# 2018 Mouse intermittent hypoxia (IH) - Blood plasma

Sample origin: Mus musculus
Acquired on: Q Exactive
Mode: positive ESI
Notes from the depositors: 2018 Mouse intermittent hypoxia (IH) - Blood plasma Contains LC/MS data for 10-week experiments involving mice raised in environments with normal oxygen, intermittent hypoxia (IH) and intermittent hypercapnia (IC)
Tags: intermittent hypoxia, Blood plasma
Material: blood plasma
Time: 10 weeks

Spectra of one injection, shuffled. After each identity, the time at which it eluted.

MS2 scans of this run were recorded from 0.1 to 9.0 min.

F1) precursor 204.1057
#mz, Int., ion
55.0547, 14.0, C4H7+
58.9954, 19.1, C2H3S+
76.0219, 12.6, C2H6NS+
81.0701, 53.4, C6H9+
85.0286, 17.4, C4H5O2+
86.9901, 12.5, C3H3OS+
100.1121, 88.7, C6H14N+
109.0651, 12.0, C7H9O+ (C2H9NOS lost)
115.0579, 19.1, C6H11S+ (C3H7NO2 lost)
118.0654, 13.1, C8H8N+ (CH10O2S lost)
126.0554, 13.1, C6H8NO2+ (C3H10S lost)
130.0656, 12.6, 
137.0602, 72.1, 
138.0555, 16.5, 
146.0605, 32.4, 
158.0999, 35.5, C8H16NS+ (CH2O2 lost)
160.0759, 17.8, 
169.0861, 12.9, 
187.0792, 100.0, C9H15O2S+ (NH3 lost)
187.0968, 25.0, 
188.0711, 39.0, 
204.1058, 56.5, C9H18NO2S+ (precursor)
-> Likely formula C9H17NO2S ([M+H]+, ion C9H18NO2S+). Class: Carboxylic acids and derivatives. RT 142 s.
Candidates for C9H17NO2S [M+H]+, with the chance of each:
- 0.26 2-pentyl-1,3-thiazolidine-4-carboxylic acid, CCCCCC1NC(C(=O)O)CS1
- 0.14 2-pentan-2-yl-1,3-thiazolidine-4-carboxylic acid, CCCC(C)C1NC(C(=O)O)CS1
- 0.60 none of these

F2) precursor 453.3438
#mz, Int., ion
55.0546, 2.6, C4H7+
83.0856, 4.9, C6H11+
100.1122, 54.6, C6H14N+
101.1156, 4.0, 
111.0442, 3.6, C6H7O2+
127.0870, 2.5, C6H11N2O+
128.0709, 7.1, C6H10NO2+
139.0871, 6.0, C7H11N2O+
140.0683, 6.8, 
182.1544, 13.7, C11H20NO+
209.1653, 45.1, C12H21N2O+
210.1493, 41.5, C12H20NO2+
210.1688, 5.3, 
211.1529, 5.2, 
226.1915, 15.9, C12H24N3O+
227.1758, 2.5, C12H23N2O2+
228.1595, 2.9, C12H22NO3+
326.2801, 5.8, C18H36N3O2+
336.2282, 10.3, C18H30N3O3+
435.3331, 27.9, C24H43N4O3+ (H2O lost)
436.3366, 9.3, 
453.3438, 100.0, C24H45N4O4+ (precursor)
-> Ion formula C24H45N4O4+; adduct and structure open. Class: Lactams. RT 147 s.

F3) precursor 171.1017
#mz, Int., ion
57.0340, 11.1, C3H5O+
69.0702, 12.3, C5H9+
72.0447, 33.4, 
79.0545, 15.6, C6H7+ (C3H8O3 lost)
83.0857, 20.5, C6H11+ (C3H4O3 lost)
88.9527, 32.8, 
89.0710, 48.0, 
93.0700, 53.6, C7H9+ (C2H6O3 lost)
95.0492, 17.6, C6H7O+ (C3H8O2 lost)
97.0649, 100.0, C6H9O+ (C3H6O2 lost)
107.0857, 45.0, C8H11+ (CH2O2 + H2O lost)
111.0807, 50.4, C7H11O+ (C2H4O2 lost)
125.0965, 16.2, C8H13O+ (CH2O2 lost)
126.0918, 9.2, 
130.9668, 14.1, 
135.0808, 56.6, C9H11O+ (2 H2O lost)
139.0759, 25.5, C8H11O2+ (CH4O lost)
148.0189, 9.4, 
148.9772, 42.9, 
149.9406, 8.8, 
153.0912, 44.0, C9H13O2+ (H2O lost)
171.1015, 17.1, C9H15O3+ (precursor)
-> Likely formula C9H14O3 ([M+H]+, ion C9H15O3+). RT 108 s.

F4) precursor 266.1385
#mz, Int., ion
60.0812, 5.4, C3H10N+ protonated trimethylamine
85.0285, 100.0, C4H5O2+ acylcarnitine marker
86.0318, 4.1, 
87.0440, 1.1, 
89.0598, 1.5, 
105.0337, 7.4, C7H5O+ benzoyl
122.0715, 1.0, 
123.0443, 1.4, C7H7O2+ (piece *OC(=O)c1ccccc1)
144.1023, 1.3, C7H14NO2+
207.0657, 17.3, C11H11O4+ (piece *CC(CC(=O)O)OC(=O)c1ccccc1)
208.0687, 2.7, 
266.1388, 33.3, C14H20NO4+ (precursor)
-> Benzoyl-carnitine, C14H20NO4, [M]+, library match (level 2). SMILES C[N+](C)(C)CC(CC(=O)O)OC(=O)c1ccccc1. (Benzenoids / Benzene and substituted derivatives). RT 108 s.

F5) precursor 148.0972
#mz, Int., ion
59.0496, 7.3, C3H7O+ (C3H7NO2 lost)
63.0445, 1.8, 
64.0555, 1.0, 
73.0651, 11.9, C4H9O+ (C2H5NO2 lost)
84.9602, 1.2, 
88.9527, 11.6, 
89.0598, 100.0, C4H9O2+ (C2H5NO lost)
90.0633, 4.4, 
91.0542, 1.4, 
93.0701, 5.8, 
96.9370, 1.3, 
97.0078, 3.2, 
103.0544, 1.4, 
107.0704, 46.0, C4H11O3+ (C2H3N lost)
108.0738, 1.6, 
121.0290, 1.4, 
121.0652, 2.7, 
121.1015, 2.2, 
130.0085, 6.2, 
131.0860, 2.4, 
-> Ion formula C6H14NO3+; adduct and structure open. RT 147 s.

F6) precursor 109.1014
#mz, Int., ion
55.0548, 6.4, C4H7+ (C4H6 lost)
65.0390, 2.0, 
67.0546, 100.0, C5H7+ (C3H6 lost)
68.0579, 6.3, 
69.0702, 3.6, 
77.9990, 1.6, 
79.0544, 6.3, C6H7+ (C2H6 lost)
81.0701, 31.4, C6H9+ (C2H4 lost)
82.0734, 2.6, 
86.0065, 1.8, 
87.0041, 36.8, 
96.0094, 4.7, 
107.0857, 3.3, 
109.1014, 91.4, C8H13+ (precursor)
-> Ion formula C8H13+; adduct and structure open. RT 132 s.

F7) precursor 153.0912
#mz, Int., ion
55.0183, 7.6, C3H3O+ (C6H10O lost)
67.0545, 7.3, C5H7+ (C4H6O2 lost)
70.9422, 6.8, 
71.0494, 6.8, C4H7O+ (C5H6O lost)
71.9522, 17.3, 
72.9374, 11.0, 
79.0544, 23.2, C6H7+ (C3H6O2 lost)
83.0856, 15.2, C6H11+ (C3H2O2 lost)
89.0021, 11.0, 
91.0543, 7.8, C7H7+ (C2H6O2 lost)
93.0700, 92.9, C7H9+ (C2H4O2 lost)
95.0492, 63.0, C6H7O+ (C3H6O lost)
107.0857, 75.3, C8H11+ (CH2O2 lost)
111.0806, 38.6, C7H11O+ (C2H2O lost)
111.9686, 7.4, 
113.9640, 34.4, 
117.0701, 7.5, C9H9+ (2 H2O lost)
130.0172, 12.2, 
131.9748, 12.3, 
135.0809, 100.0, C9H11O+ (H2O lost)
136.0843, 14.1, 
153.0913, 60.7, C9H13O2+ (precursor)
-> Ion formula C9H13O2+; adduct and structure open. May be an in-source fragment. RT 110 s.

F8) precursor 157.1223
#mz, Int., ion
55.0547, 11.2, C4H7+
57.0340, 6.8, C3H5O+
61.0288, 26.4, C2H5O2+ (C7H12 lost)
67.0546, 8.7, C5H7+ (C4H10O2 lost)
69.0702, 11.1, C5H9+ (C4H8O2 lost)
71.0494, 22.7, C4H7O+ (C5H10O lost)
79.0544, 7.5, C6H7+ (C3H10O2 lost)
81.0700, 58.4, C6H9+ (C3H8O2 lost)
90.9767, 7.4, 
93.0699, 17.7, C7H9+ (C2H8O2 lost)
95.0856, 100.0, C7H11+ (C2H6O2 lost)
96.0890, 8.2, 
97.0076, 13.5, 
97.0649, 21.7, C6H9O+ (C3H8O lost)
97.1012, 27.1, C7H13+ (C2H4O2 lost)
99.0805, 14.0, C6H11O+ (C3H6O lost)
106.9921, 17.9, 
112.0759, 8.4, 
115.9643, 17.9, 
121.1015, 15.7, C9H13+ (2 H2O lost)
125.0028, 33.4, 
139.1122, 53.2, C9H15O+ (H2O lost)
-> Likely formula C9H16O2 ([M+H]+, ion C9H17O2+). RT 154 s.

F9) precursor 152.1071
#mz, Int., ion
72.0810, 4.3, C4H10N+ (C5H4O lost)
79.0544, 5.3, C6H7+ (C3H7NO lost)
88.0043, 12.5, 
88.0232, 15.5, 
93.0700, 11.1, C7H9+ (C2H5NO lost)
95.0491, 8.3, C6H7O+ (C3H7N lost)
97.0096, 10.3, 
97.0286, 8.6, 
100.0140, 4.5, 
107.0492, 3.7, C7H7O+ (C2H7N lost)
107.0857, 10.4, C8H11+ (CH3NO lost)
110.0603, 8.5, C6H8NO+ (C3H6 lost)
111.0807, 25.0, C7H11O+ (C2H3N lost)
111.9687, 6.1, 
115.9644, 4.2, 
124.1125, 8.2, C8H14N+ (CO lost)
129.0205, 3.9, 
130.0171, 5.4, 
135.0808, 10.5, C9H11O+ (NH3 lost)
137.0840, 18.6, C8H11NO+•
138.0555, 5.2, 
152.1073, 100.0, C9H14NO+ (precursor)
-> Ion formula C9H14NO+; adduct and structure open. RT 106 s.

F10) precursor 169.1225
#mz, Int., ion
67.0545, 14.4, C5H7+
71.0495, 17.0, C4H7O+ (C6H10O lost)
81.0700, 21.2, C6H9+ (C4H8O2 lost)
85.0648, 10.7, C5H9O+ (C5H8O lost)
86.9559, 14.3, 
87.0441, 17.1, C4H7O2+ (C6H10 lost)
88.9527, 21.2, 
93.0700, 33.1, C7H9+ (C3H8O2 lost)
95.0492, 15.2, C6H7O+ (C4H10O lost)
105.0700, 14.1, C8H9+ (C2H8O2 lost)
107.0857, 15.6, C8H11+ (C2H6O2 lost)
109.0650, 23.6, C7H9O+ (C3H8O lost)
109.1014, 50.9, C8H13+ (C2H4O2 lost)
111.0806, 100.0, C7H11O+ (C3H6O lost)
123.0806, 15.0, C8H11O+ (C2H6O lost)
127.0758, 21.1, C7H11O2+ (C3H6 lost)
128.0196, 13.7, 
128.9511, 32.3, 
133.1016, 29.1, C10H13+ (2 H2O lost)
146.9617, 26.1, 
151.1120, 40.5, C10H15O+ (H2O lost)
152.1073, 13.5, 
-> Ion formula C10H17O2+; adduct and structure open. RT 115 s.

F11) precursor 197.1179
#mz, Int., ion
71.0496, 5.4, C4H7O+
87.0441, 5.1, C4H7O2+
91.0543, 100.0, C7H7+
93.0701, 14.0, C7H9+
95.0855, 5.5, C7H11+
97.0650, 5.8, C6H9O+
105.0338, 15.1, C7H5O+ (C4H12O2 lost)
109.1014, 6.1, C8H13+ (C3H4O3 lost)
119.0859, 18.8, C9H11+ (C2H6O3 lost)
123.0808, 5.8, C8H11O+ (C3H6O2 lost)
125.0028, 19.1, 
133.1015, 17.5, C10H13+ (CH2O2 + H2O lost)
137.0965, 29.1, C9H13O+ (C2H4O2 lost)
151.1118, 13.9, C10H15O+ (CH2O2 lost)
151.9790, 5.2, 
158.0029, 6.5, 
161.0962, 17.4, C11H13O+ (2 H2O lost)
163.1120, 5.4, 
166.0864, 5.2, 
176.0140, 11.8, 
179.1068, 21.2, C11H15O2+ (H2O lost)
197.1179, 13.4, C11H17O3+ (precursor)
-> Ion formula C11H17O3+; adduct and structure open. RT 141 s.

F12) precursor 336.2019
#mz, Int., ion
55.0548, 5.9, C4H7+
67.0546, 37.2, C5H7+
69.0338, 38.9, C4H5O+
81.0337, 19.0, C5H5O+
83.0493, 17.1, C5H7O+
85.0285, 7.3, C4H5O2+
99.0442, 6.3, C5H7O2+
109.1014, 100.0, C8H13+
110.1048, 6.1, 
111.0443, 27.5, C6H7O2+
119.0859, 7.6, C9H11+
127.0393, 5.4, C6H7O3+
129.0550, 61.6, C6H9O3+
137.0967, 7.6, C9H13O+
147.0655, 6.2, C6H11O4+
155.1069, 30.8, C9H15O2+
157.1224, 7.0, C9H17O2+
173.1176, 79.5, C9H17O3+
174.1211, 7.4, 
283.1541, 14.6, C15H23O5+ (2 H2O + NH3 lost)
301.1647, 68.5, C15H25O6+ (H2O + NH3 lost)
302.1683, 12.7, 
-> Likely formula C15H26O7 ([M+NH4]+, ion C15H30NO7+). RT 156 s.

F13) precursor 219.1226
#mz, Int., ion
79.0544, 2.3, 
81.0701, 13.2, C6H9+
82.9450, 6.1, 
85.0650, 3.0, 
90.9767, 32.3, 
93.0700, 3.7, 
109.0651, 21.0, C7H9O+
133.1016, 2.7, 
137.0602, 100.0, C8H9O2+ (C2H10O3 lost)
138.0637, 8.6, 
141.0913, 2.8, 
151.0756, 2.8, 
152.0794, 2.2, 
154.9419, 2.5, 
161.0961, 9.2, 
164.0834, 2.3, 
169.0861, 11.2, C9H13O3+ (CH6O2 lost)
172.9527, 5.9, 
177.0912, 12.0, 
187.0973, 2.2, 
197.0127, 6.4, 
215.0228, 2.6, 
-> Likely formula C10H18O5 ([M+H]+, ion C10H19O5+). RT 155 s.

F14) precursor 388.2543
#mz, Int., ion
87.0442, 3.8, 
89.0598, 100.0, C4H9O2+ (piece *CCOCCO)
90.0631, 4.1, 
107.0706, 1.3, 
131.0708, 1.7, 
133.0864, 59.1, C6H13O3+ (piece *CCOCCOCCO)
134.0897, 4.2, 
177.1125, 16.0, C8H17O4+ (piece *CCOCCOCCOCCO)
178.1160, 1.5, 
221.1386, 2.0, 
239.1491, 1.3, 
283.1754, 2.2, 
327.2014, 2.2, 
371.2278, 18.8, C16H35O9+ (NH3 lost)
372.2314, 4.0, 
-> [M+NH4]+ of C16H34O9: Octaethylene glycol, OCCOCCOCCOCCOCCOCCOCCOCCO. Class: Organooxygen compounds. RT 117 s.
Candidates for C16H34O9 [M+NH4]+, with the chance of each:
- 0.90 Octaethylene glycol, OCCOCCOCCOCCOCCOCCOCCOCCO
- 0.10 none of these

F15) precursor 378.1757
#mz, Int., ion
58.0230, 5.1, 
70.9837, 5.4, 
73.9465, 4.9, 
107.0856, 39.8, C8H11+
111.0805, 5.7, C7H11O+
121.1015, 100.0, C9H13+
123.0805, 5.7, C8H11O+
125.0966, 36.7, C8H13O+
132.1767, 6.0, 
139.1122, 8.3, C9H15O+
141.0189, 26.1, C6H5O4+
149.0964, 69.2, C10H13O+
167.1069, 85.4, C10H15O2+
168.1102, 5.8, 
185.1180, 11.4, C10H17O3+
259.9926, 6.4, 
-> Likely formula C16H24O9 ([M+NH4]+, ion C16H28NO9+). RT 114 s.

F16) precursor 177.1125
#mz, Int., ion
56.0500, 4.7, 
58.0656, 5.9, 
73.0651, 1.1, 
87.0442, 100.0, C4H7O2+ (C4H10O2 lost)
88.0216, 5.2, 
88.0475, 4.1, 
91.0542, 2.8, 
102.0551, 22.2, 
115.0756, 6.1, C6H11O2+ (C2H6O2 lost)
119.0494, 11.8, 
128.9511, 2.5, 
135.9460, 2.0, 
146.9618, 2.1, 
155.9751, 1.1, 
160.0759, 3.3, 
-> Likely formula C8H16O4 ([M+H]+, ion C8H17O4+). RT 127 s.
Candidates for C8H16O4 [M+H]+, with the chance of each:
- 0.14 2-(2-ethoxyethoxy)ethyl acetate, CCOCCOCCOC(C)=O
- 0.86 none of these

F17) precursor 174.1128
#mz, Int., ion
86.0966, 100.0, C5H12N+ (C3H4O3 lost)
87.0999, 4.7, 
88.0217, 2.9, 
125.0029, 1.3, 
128.1074, 22.1, C7H14NO+ (CH2O2 lost)
129.1108, 1.7, 
130.0325, 2.3, 
132.1024, 29.2, C6H14NO2+ (C2H2O lost)
133.1057, 1.9, 
151.9369, 1.4, 
174.1128, 1.0, C8H16NO3+ (precursor)
-> [M+H]+ of N-acetyl-l-leucine (C8H15NO3); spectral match. CC(=O)NC(CC(C)C)C(=O)O Alternative with the same formula: N-Acetyl-D-allo-isoleucine (CCC(C)C(N=C(C)O)C(=O)O). Belongs to Organic acids and derivatives / Carboxylic acids and derivatives. RT 118 s.

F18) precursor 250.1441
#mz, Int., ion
63.9018, 1.8, 
80.9481, 3.9, 
87.0441, 17.2, C4H7O2+
95.0495, 3.1, 
101.0599, 19.3, C5H9O2+
137.0839, 3.1, 
159.8870, 2.0, 
176.0710, 26.2, C10H10NO2+ (C4H10O lost)
194.0819, 3.0, 
204.1387, 100.0, C13H18NO+ (CH2O2 lost)
205.1419, 16.9, 
232.1330, 10.9, C14H18NO2+ (H2O lost)
232.1705, 2.1, 
238.2711, 2.5, 
250.1438, 67.9, C14H20NO3+ (precursor)
-> Ion formula C14H20NO3+; adduct and structure open. RT 122 s.

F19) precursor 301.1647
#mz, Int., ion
57.0340, 25.7, C3H5O+
67.0546, 56.5, C5H7+
69.0338, 64.0, C4H5O+
81.0336, 20.9, C5H5O+
83.0492, 34.7, C5H7O+
83.0857, 11.9, C6H11+
95.0856, 12.2, C7H11+
99.0441, 13.3, C5H7O2+
109.0286, 13.5, C6H5O2+
109.1014, 100.0, C8H13+
111.0442, 41.1, C6H7O2+
112.0998, 12.4, 
119.0858, 13.4, C9H11+
121.1015, 11.9, C9H13+
129.0549, 73.6, C6H9O3+
139.1122, 22.6, C9H15O+
155.1067, 23.4, C9H15O2+
173.1174, 44.4, C9H17O3+
212.0828, 13.0, 
237.9082, 11.6, 
260.0924, 7.5, 
301.1639, 18.3, C15H25O6+ (precursor)
-> Ion formula C15H25O6+; adduct and structure open. RT 157 s.

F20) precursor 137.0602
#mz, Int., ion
55.0183, 2.9, 
56.9653, 9.0, 
67.0545, 8.2, C5H7+ (C3H2O2 lost)
79.0544, 13.9, C6H7+ (C2H2O2 lost)
81.0701, 43.8, C6H9+ (C2O2 lost)
82.0734, 2.1, 
91.0543, 10.2, C7H7+ (CH2O2 lost)
93.0701, 8.3, C7H9+ (CO2 lost)
95.0604, 2.2, 
95.0855, 2.6, 
96.0446, 8.5, 
96.0807, 2.7, 
109.0650, 100.0, C7H9O+ (CO lost)
110.0602, 7.6, 
110.0684, 6.2, 
110.0718, 2.1, 
119.0495, 3.7, 
119.0858, 2.2, 
120.0449, 4.0, 
121.0283, 2.2, 
121.1013, 1.9, 
137.0601, 18.1, C8H9O2+ (precursor)
-> Ion formula C8H9O2+; adduct and structure open. RT 138 s.

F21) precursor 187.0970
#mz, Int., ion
67.0545, 2.7, 
79.0545, 3.3, 
81.0701, 17.1, C6H9+
83.0857, 3.6, 
88.0216, 9.2, 
93.0701, 3.5, 
107.0857, 3.9, 
109.0650, 48.2, C7H9O+ (C2H6O3 lost)
109.1015, 4.0, 
110.0683, 4.2, 
111.0442, 2.5, 
116.9519, 4.9, 
117.9599, 3.4, 
118.9676, 4.5, 
124.1124, 3.3, 
127.0757, 5.2, C7H11O2+ (C2H4O2 lost)
133.1017, 4.2, 
134.9627, 3.8, 
137.0602, 100.0, C8H9O2+ (CH6O2 lost)
138.0635, 10.2, 
151.1119, 2.8, 
155.0706, 4.8, C8H11O3+ (CH4O lost)
-> Likely formula C9H14O4 ([M+H]+, ion C9H15O4+). RT 137 s.

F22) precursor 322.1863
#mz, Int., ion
57.0339, 2.4, 
69.0338, 21.0, C4H5O+
81.0337, 11.4, C5H5O+
83.0493, 12.8, C5H7O+
95.0856, 100.0, C7H11+
96.0889, 2.4, 
111.0443, 14.8, C6H7O2+
123.0807, 5.0, C8H11O+
125.0964, 4.3, C8H13O+
129.0550, 37.5, C6H9O3+
141.0915, 14.7, C8H13O2+
147.0658, 4.7, C6H11O4+
157.8208, 2.4, 
159.1017, 42.4, C8H15O3+
175.0604, 8.9, C7H11O5+
211.7909, 2.6, 
216.0075, 2.6, 
235.0255, 3.4, 
253.0363, 11.4, 
287.1487, 49.0, C14H23O6+ (H2O + NH3 lost)
288.1519, 4.0, 
307.9341, 2.8, 
-> Likely formula C14H24O7 ([M+NH4]+, ion C14H28NO7+). RT 134 s.

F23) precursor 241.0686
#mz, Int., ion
79.0544, 8.3, C6H7+
81.0701, 25.0, C6H9+
85.0651, 8.2, C5H9O+
93.0701, 10.2, C7H9+
95.0855, 12.4, C7H11+
99.0442, 7.7, C5H7O2+
113.0600, 7.6, C6H9O2+
121.1013, 12.0, 
123.0808, 7.7, C8H11O+
123.1167, 7.8, 
131.9747, 10.6, 
139.1125, 7.7, 
147.1172, 10.0, 
159.0654, 37.5, C7H11O4+ (C2H3NaO2 lost)
159.9693, 28.9, 
165.0911, 7.4, 
177.9800, 11.8, 
181.0476, 100.0, C7H10NaO4+ (C2H4O2 lost)
197.0130, 9.7, 
205.1228, 8.2, 
223.1339, 28.1, 
241.0687, 94.5, C9H14NaO6+ (precursor)
-> Ion formula C9H14NaO6+; adduct and structure open. RT 148 s.
Candidates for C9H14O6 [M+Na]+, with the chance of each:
- 0.36 triacetin, CC(=O)OCC(COC(C)=O)OC(C)=O
- 0.64 none of these

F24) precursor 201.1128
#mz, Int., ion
79.0544, 9.1, C6H7+
91.0543, 9.1, C7H7+
93.0700, 10.6, C7H9+
95.0856, 29.4, C7H11+
99.0443, 17.7, C5H7O2+
101.0234, 21.3, C4H5O3+
109.1015, 16.2, C8H13+ (C2H4O4 lost)
119.0859, 83.2, C9H11+ (CH6O4 lost)
123.0806, 8.1, C8H11O+ (C2H6O3 lost)
131.9746, 14.1, 
137.0966, 100.0, C9H13O+ (CH2O2 + H2O lost)
138.1002, 11.3, 
141.0917, 10.5, C8H13O2+ (C2H4O2 lost)
147.0810, 14.3, C10H11O+ (3 H2O lost)
155.1069, 7.9, C9H15O2+ (CH2O2 lost)
155.9750, 8.6, 
159.9694, 9.6, 
165.0913, 40.3, C10H13O2+ (2 H2O lost)
167.1073, 11.3, 
177.9568, 8.8, 
183.1021, 10.4, C10H15O3+ (H2O lost)
201.1128, 36.7, C10H17O4+ (precursor)
-> Ion formula C10H17O4+; adduct and structure open. RT 120 s.
